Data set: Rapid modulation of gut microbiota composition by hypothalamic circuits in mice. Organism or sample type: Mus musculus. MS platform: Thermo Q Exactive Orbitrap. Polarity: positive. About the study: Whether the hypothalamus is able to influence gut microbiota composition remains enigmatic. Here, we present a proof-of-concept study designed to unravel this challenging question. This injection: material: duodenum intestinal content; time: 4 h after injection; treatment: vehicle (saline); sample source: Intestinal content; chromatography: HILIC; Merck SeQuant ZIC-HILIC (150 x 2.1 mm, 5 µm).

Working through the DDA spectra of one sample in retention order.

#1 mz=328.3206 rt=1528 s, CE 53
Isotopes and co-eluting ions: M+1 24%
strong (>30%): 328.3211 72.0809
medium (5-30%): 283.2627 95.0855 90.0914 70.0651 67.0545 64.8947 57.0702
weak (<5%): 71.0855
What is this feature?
Likely formula C20H41NO2 ([M+H]+, ion C20H42NO2+). Class: Fatty Acyls. (p = 0.97).
Ranked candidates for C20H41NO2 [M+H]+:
- 2-(dimethylamino)ethyl hexadecanoate, CCCCCCCCCCCCCCCC(=O)OCCN(C)C (0.16)
- 1-(dimethylamino)ethyl hexadecanoate, CCCCCCCCCCCCCCCC(=O)OC(C)N(C)C (0.09)
- something else (0.75)
Annotated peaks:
- 57.0702: C4H9+
- 67.0545: C5H7+
- 70.0651: C4H8N+
- 71.0855: C5H11+
- 72.0809: C4H10N+
- 90.0914: C4H12NO+
- 95.0855: C7H11+
- 283.2627: C18H35O2+
- 328.3211: C20H42NO2+ precursor

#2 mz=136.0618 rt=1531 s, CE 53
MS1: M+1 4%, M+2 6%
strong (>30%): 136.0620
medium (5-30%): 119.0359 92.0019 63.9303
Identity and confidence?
Ion formula C5H6N5+; adduct and structure open. (p = 1.00).
Annotated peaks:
- 119.0359: C5H3N4+
- 136.0620: C5H6N5+ precursor

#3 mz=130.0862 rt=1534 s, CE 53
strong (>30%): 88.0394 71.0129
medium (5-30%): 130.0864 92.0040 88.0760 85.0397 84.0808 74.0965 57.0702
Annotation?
Likely formula C6H11NO2 ([M+H]+, ion C6H12NO2+). (p = 0.95).
Ranked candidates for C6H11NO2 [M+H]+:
- CC(C)NC(=O)C=CO (in silico) (0.09)
- 3-propoxyprop-2-enamide, CCCOC=CC(N)=O (0.03)
- 3-hydroxy-N-propylprop-2-enamide, CCCNC(=O)C=CO (0.03)
- something else (0.85)
Annotated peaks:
- 57.0702: C4H9+
- 71.0129: C3H3O2+
- 74.0965: C4H12N+
- 84.0808: C5H10N+
- 88.0394: C3H6NO2+
- 88.0760: C4H10NO+
- 130.0864: C6H12NO2+ precursor

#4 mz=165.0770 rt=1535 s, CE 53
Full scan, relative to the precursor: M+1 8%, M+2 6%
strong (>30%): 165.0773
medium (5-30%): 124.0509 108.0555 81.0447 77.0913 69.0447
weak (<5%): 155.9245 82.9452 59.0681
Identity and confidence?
Ion formula C7H9N4O+; adduct and structure open. (p = 0.97).
Annotated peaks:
- 69.0447: C3H5N2+
- 81.0447: C4H5N2+
- 108.0555: C5H6N3+
- 124.0509: C5H6N3O+
- 165.0773: C7H9N4O+ precursor

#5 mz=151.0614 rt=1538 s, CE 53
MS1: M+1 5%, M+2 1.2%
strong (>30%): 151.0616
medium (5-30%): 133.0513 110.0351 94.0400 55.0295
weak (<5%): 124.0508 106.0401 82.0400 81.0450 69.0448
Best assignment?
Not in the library, but it fragments like Hypoxanthine (O=c1[nH]cnc2[nH]cnc12) offset by +14.0157 = +CH2. That gives C6H6N4O ([M+H]+). The scaffold is a hypothesis.
Annotated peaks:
- 55.0295: C2H3N2+
- 69.0448: C3H5N2+
- 81.0450: C4H5N2+
- 82.0400: C3H4N3+
- 94.0400: C4H4N3+
- 106.0401: C5H4N3+
- 110.0351: C4H4N3O+
- 124.0508: C5H6N3O+
- 133.0513: C6H5N4+
- 151.0616: C6H7N4O+ precursor

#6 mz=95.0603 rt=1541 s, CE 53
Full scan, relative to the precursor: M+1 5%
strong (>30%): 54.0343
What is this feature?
Ion formula C5H7N2+; adduct and structure open. (p = 1.00).
Annotated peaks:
- 54.0343: C3H4N+

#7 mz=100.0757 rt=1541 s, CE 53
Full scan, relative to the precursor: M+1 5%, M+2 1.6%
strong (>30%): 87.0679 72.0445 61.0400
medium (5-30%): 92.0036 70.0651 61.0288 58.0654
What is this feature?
Ion formula C5H10NO+; adduct and structure open. (p = 0.90).
Annotated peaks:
- 58.0654: C3H8N+
- 70.0651: C4H8N+
- 72.0445: C3H6NO+

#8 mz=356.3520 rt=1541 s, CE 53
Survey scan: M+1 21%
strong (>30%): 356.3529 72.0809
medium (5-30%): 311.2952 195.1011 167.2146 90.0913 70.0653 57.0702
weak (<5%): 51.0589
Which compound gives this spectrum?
Likely formula C22H45NO2 ([M+H]+, ion C22H46NO2+). Class: Fatty Acyls. (p = 0.99).
Ranked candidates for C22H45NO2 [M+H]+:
- 2-(dimethylamino)ethyl octadecanoate, CCCCCCCCCCCCCCCCCC(=O)OCCN(C)C (0.28)
- 1-(dimethylamino)ethyl octadecanoate, CCCCCCCCCCCCCCCCCC(=O)OC(C)N(C)C (0.04)
- something else (0.68)
Annotated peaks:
- 57.0702: C4H9+
- 70.0653: C4H8N+
- 72.0809: C4H10N+
- 90.0913: C4H12NO+
- 311.2952: C20H39O2+
- 356.3529: C22H46NO2+ precursor

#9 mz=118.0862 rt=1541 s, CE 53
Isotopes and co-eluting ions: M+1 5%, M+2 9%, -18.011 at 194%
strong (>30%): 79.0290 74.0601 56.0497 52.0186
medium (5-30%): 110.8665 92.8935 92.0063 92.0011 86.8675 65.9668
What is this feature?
Ion formula C5H12NO2+; adduct and structure open. (p = 0.99).
Annotated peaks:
- 52.0186: C3H2N+
- 56.0497: C3H6N+
- 74.0601: C3H8NO+

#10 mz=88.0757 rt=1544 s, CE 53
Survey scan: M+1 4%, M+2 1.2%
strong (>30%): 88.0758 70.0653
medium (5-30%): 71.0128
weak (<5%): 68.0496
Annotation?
Likely formula C4H9NO ([M+H]+, ion C4H10NO+). (p = 0.93).
Ranked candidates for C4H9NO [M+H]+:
- 2-(1-Aziridinyl)ethanol, OCCN1CC1 (0.15)
- pyrrolidin-3-ol, OC1CCNC1 (0.06)
- Morpholine, C1COCCN1 (0.06)
- 3-aminobutan-2-one, CC(=O)C(C)N (0.04)
- something else (0.69)
Annotated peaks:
- 70.0653: C4H8N+
- 88.0758: C4H10NO+ precursor

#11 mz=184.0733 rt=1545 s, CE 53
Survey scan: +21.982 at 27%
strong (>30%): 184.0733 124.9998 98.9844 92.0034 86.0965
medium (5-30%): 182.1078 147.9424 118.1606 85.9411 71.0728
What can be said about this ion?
Ion formula C5H15NO4P+; adduct and structure open. Class: Organic phosphoric acids and derivatives. (p = 1.00).
Annotated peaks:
- 86.0965: C5H12N+
- 98.9844: H4O4P+
- 124.9998: C2H6O4P+
- 184.0733: C5H15NO4P+ precursor

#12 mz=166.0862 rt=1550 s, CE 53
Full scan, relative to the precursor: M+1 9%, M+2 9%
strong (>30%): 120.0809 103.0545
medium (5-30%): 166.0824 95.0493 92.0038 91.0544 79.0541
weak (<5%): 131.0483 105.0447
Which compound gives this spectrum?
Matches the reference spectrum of Phenylalanine. Formula C9H11NO2, ion [M+H]+, structure NC(Cc1ccccc1)C(=O)O. Belongs to Organic acids and derivatives / Carboxylic acids and derivatives.
Annotated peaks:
- 79.0541: C6H7+ from *c1ccccc1
- 91.0544: C7H7+ benzyl/tropylium
- 95.0493: C6H7O+
- 103.0545: C8H7+
- 120.0809: C8H10N+ phenylalanine immonium

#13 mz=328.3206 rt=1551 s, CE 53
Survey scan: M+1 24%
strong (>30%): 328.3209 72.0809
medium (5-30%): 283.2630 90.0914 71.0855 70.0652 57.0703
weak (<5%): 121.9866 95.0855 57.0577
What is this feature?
Likely formula C20H41NO2 ([M+H]+, ion C20H42NO2+). Class: Fatty Acyls. (p = 0.97).
Ranked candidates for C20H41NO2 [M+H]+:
- 2-(dimethylamino)ethyl hexadecanoate, CCCCCCCCCCCCCCCC(=O)OCCN(C)C (0.16)
- 1-(dimethylamino)ethyl hexadecanoate, CCCCCCCCCCCCCCCC(=O)OC(C)N(C)C (0.09)
- something else (0.75)
Annotated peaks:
- 57.0703: C4H9+
- 70.0652: C4H8N+
- 71.0855: C5H11+
- 72.0809: C4H10N+
- 90.0914: C4H12NO+
- 95.0855: C7H11+
- 283.2630: C18H35O2+
- 328.3209: C20H42NO2+ precursor

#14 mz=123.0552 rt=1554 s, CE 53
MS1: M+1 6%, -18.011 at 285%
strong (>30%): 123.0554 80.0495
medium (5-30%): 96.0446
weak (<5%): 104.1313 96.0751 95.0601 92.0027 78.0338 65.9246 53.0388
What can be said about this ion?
Ion formula C6H7N2O+; adduct and structure open. Class: Pyridines and derivatives. (p = 1.00).
Annotated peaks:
- 53.0388: C4H5+
- 78.0338: C5H4N+
- 80.0495: C5H6N+
- 95.0601: C5H7N2+
- 96.0446: C5H6NO+
- 123.0554: C6H7N2O+ precursor

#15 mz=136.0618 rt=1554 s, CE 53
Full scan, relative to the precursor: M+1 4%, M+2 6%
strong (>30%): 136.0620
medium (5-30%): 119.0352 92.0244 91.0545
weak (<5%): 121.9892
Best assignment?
Ion formula C5H6N5+; adduct and structure open. Class: Imidazopyrimidines. (p = 1.00).
Annotated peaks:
- 92.0244: C4H2N3+
- 119.0352: C5H3N4+
- 136.0620: C5H6N5+ precursor

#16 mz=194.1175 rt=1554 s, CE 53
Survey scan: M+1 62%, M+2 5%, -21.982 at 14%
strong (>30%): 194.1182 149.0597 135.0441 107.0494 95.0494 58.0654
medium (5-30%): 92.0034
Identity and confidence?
Unassigned.

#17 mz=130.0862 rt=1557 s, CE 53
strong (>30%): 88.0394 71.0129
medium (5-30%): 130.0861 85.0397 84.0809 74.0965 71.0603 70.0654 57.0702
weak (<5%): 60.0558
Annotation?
Likely formula C6H11NO2 ([M+H]+, ion C6H12NO2+). (p = 0.95).
Ranked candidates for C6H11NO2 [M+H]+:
- CC(C)NC(=O)C=CO (in silico) (0.09)
- 3-propoxyprop-2-enamide, CCCOC=CC(N)=O (0.03)
- 3-hydroxy-N-propylprop-2-enamide, CCCNC(=O)C=CO (0.03)
- something else (0.85)
Annotated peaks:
- 57.0702: C4H9+
- 70.0654: C4H8N+
- 71.0129: C3H3O2+
- 74.0965: C4H12N+
- 84.0809: C5H10N+
- 88.0394: C3H6NO2+
- 130.0861: C6H12NO2+ precursor

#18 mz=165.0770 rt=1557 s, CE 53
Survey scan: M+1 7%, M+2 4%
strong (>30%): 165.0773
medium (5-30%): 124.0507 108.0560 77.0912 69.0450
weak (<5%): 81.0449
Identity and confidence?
Ion formula C7H9N4O+; adduct and structure open. (p = 0.97).
Annotated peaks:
- 69.0450: C3H5N2+
- 81.0449: C4H5N2+
- 108.0560: C5H6N3+
- 124.0507: C5H6N3O+
- 165.0773: C7H9N4O+ precursor

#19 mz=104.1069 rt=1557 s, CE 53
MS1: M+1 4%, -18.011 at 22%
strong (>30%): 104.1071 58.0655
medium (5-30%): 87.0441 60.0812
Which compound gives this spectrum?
Ion formula C5H14NO+; adduct and structure open. Class: Organonitrogen compounds. (p = 1.00).
Annotated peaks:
- 58.0655: C3H8N+
- 60.0812: C3H10N+
- 104.1071: C5H14NO+ precursor

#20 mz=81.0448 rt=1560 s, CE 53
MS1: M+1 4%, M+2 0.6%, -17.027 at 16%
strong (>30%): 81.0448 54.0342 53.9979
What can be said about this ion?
Likely formula C4H4N2 ([M+H]+, ion C4H5N2+). (p = 0.90).
Ranked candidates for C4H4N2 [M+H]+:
- Pyrimidine, c1cncnc1 (0.30)
- Pyrazine, c1cnccn1 (0.17)
- Succinonitrile, N#CCCC#N (0.09)
- Pyridazine, c1ccnnc1 (0.08)
- cyclobut-3-ene-1,2-diimine, N=c1ccc1=N (0.06)
- something else (0.30)
Annotated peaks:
- 54.0342: C3H4N+
- 81.0448: C4H5N2+ precursor
